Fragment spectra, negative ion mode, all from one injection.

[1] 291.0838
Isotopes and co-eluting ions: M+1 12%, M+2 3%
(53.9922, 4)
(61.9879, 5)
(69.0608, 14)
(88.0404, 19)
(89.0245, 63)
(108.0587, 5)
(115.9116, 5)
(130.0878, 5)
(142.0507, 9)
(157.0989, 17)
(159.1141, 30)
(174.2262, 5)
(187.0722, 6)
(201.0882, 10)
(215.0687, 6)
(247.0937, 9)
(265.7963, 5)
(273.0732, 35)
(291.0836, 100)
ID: C10H16N2O8, seen as [M-H]-; assigned to EDTA, O=C(O)CN(CCN(CC(=O)O)CC(=O)O)CC(=O)O. Likely class: Carboxylic acids and derivatives. Elutes at 1.4 min. Energy setting: 30.
Ranked candidates for C10H16N2O8 [M-H]-: EDTA, O=C(O)CN(CCN(CC(=O)O)CC(=O)O)CC(=O)O, p=91%; other, p=9%
Peaks: m/z 88.0404 C3H6NO2-; m/z 89.0245 C3H5O3-; m/z 130.0878 C6H12NO2- (loss of C4H3NO6); m/z 142.0507 C6H8NO3- (loss of C4H7NO5); m/z 157.0989 C7H13N2O2- (loss of C3H2O6); m/z 159.1141 C7H15N2O2- (loss of C3O6); m/z 187.0722 C7H11N2O4- (loss of C3H4O4); m/z 201.0882 C8H13N2O4- (loss of C2H2O4); m/z 247.0937 C9H15N2O6- (loss of CO2); m/z 273.0732 C10H13N2O7- (loss of H2O); m/z 291.0836 C10H15N2O8- precursor

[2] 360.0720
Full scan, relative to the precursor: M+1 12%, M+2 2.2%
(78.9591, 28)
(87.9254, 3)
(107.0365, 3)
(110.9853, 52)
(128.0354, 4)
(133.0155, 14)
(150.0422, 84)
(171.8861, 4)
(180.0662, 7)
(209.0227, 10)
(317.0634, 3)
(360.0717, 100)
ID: C11H15N5O7P-; most likely C11H16N5O7P as [M-H]-. No structure assigned. Elutes at 1.4 min. Energy setting: 30.
Ranked candidates for C11H16N5O7P [M-H]-: COP(=O)(O)OCC1OC(n2cnc3c(=O)[nH]c(N)nc32)CC1O, p=24%; COP(=O)(O)OC1CC(n2cnc3c(=O)[nH]c(N)nc32)OC1CO, p=3%; other, p=73%
Peaks: m/z 78.9591 O3P-; m/z 110.9853 CH4O4P-; m/z 128.0354 C5H6NO3-; m/z 150.0422 C5H4N5O-; m/z 360.0717 C11H15N5O7P- precursor

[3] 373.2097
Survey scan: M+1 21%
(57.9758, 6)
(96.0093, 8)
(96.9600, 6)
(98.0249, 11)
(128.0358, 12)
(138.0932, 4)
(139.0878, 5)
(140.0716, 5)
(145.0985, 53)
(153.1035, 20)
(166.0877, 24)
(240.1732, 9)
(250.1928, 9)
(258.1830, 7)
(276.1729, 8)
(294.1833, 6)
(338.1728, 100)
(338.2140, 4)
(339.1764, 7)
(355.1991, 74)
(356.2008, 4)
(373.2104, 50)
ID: C16H29N4O6-; most likely C16H30N4O6 as [M-H]-. No structure assigned. Likely class: Polypeptides. Elutes at 1.4 min. Energy setting: 30.
Ranked candidates for C16H30N4O6 [M-H]-: aspartylleucyllysine, CC(C)CC(NC(=O)C(N)CC(=O)O)C(=O)NC(CCCCN)C(=O)O, p=8%; aspartylisoleucyllysine, CCC(C)C(NC(=O)C(N)CC(=O)O)C(=O)NC(CCCCN)C(=O)O, p=6%; other, p=86%
Peaks: m/z 96.0093 C4H2NO2-; m/z 98.0249 C4H4NO2-; m/z 128.0358 C5H6NO3-; m/z 139.0878 C7H11N2O-; m/z 140.0716 C7H10NO2-; m/z 145.0985 C6H13N2O2-; m/z 153.1035 C8H13N2O-; m/z 166.0877 C9H12NO2-; m/z 250.1928 C14H24N3O- (loss of C2H5NO5); m/z 258.1830 C12H24N3O3- (loss of C4H5NO3); m/z 338.1728 C16H24N3O5- (loss of H2O + NH3); m/z 355.1991 C16H27N4O5- (loss of H2O); m/z 373.2104 C16H29N4O6- precursor

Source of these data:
Acquired on: Thermo Scientific Q Exactive Plus
Repository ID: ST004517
